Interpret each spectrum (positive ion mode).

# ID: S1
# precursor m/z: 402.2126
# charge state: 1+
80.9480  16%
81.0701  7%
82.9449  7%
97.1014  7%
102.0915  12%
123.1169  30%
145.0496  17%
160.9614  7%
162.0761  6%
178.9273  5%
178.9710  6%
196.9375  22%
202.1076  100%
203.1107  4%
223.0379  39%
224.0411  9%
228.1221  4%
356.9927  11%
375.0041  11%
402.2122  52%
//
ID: Likely formula C19H31NO8 ([M+H]+, ion C19H32NO8+). It comes off at 1.6 min.
Candidates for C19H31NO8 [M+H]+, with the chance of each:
0.22 CC1(C)CC(OC(=O)CCC(=O)O)CC(C)(C)N1CCOC(=O)CCC(=O)O (in silico)
0.78 something else

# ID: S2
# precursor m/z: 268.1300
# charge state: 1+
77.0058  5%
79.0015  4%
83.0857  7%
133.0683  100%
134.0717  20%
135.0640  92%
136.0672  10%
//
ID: Unknown. It comes off at 1.1 min.

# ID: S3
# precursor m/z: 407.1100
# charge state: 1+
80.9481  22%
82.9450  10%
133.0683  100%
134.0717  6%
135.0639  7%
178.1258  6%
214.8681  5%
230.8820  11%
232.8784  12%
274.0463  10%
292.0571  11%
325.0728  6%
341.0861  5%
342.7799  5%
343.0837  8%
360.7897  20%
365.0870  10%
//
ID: Not annotated. It comes off at 1.3 min.

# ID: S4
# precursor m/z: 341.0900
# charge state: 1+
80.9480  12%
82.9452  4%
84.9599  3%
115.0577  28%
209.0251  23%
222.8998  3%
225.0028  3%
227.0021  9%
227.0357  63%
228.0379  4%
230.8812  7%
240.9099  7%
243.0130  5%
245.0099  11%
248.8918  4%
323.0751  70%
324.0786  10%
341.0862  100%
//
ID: Not annotated. It comes off at 1.3 min.

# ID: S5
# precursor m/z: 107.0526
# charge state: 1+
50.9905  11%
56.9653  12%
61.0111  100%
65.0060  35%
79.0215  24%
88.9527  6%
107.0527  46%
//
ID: Likely formula C4H10OS ([M+H]+, ion C4H11OS+). It comes off at 1.5 min.
Candidates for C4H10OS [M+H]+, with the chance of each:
0.31 Diethyl sulfoxide, CCS(=O)CC
0.04 C=[SH](=O)CCC
0.65 something else

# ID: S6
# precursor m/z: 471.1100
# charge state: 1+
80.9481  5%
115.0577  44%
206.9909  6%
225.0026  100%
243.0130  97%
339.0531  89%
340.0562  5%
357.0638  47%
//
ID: Unknown. It comes off at 1.1 min.

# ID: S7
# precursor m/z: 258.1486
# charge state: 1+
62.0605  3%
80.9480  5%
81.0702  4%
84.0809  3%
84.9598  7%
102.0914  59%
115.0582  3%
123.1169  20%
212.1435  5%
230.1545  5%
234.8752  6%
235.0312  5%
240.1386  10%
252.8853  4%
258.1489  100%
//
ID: Ion formula C16H20NO2+; adduct and structure open. It comes off at 1.6 min.

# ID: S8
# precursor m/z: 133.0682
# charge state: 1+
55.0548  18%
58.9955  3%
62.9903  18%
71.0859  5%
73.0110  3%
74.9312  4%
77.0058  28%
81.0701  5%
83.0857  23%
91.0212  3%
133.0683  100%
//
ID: Best ion formula, uncertain: C6H13OS+. It comes off at 1.5 min.

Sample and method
Source given for the study: environmental samples
Instrument: Q Exactive
Preparation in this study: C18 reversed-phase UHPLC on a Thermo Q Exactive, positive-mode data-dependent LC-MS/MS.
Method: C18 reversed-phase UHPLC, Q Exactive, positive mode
Title: EMP 500 Metabolomics
MassIVE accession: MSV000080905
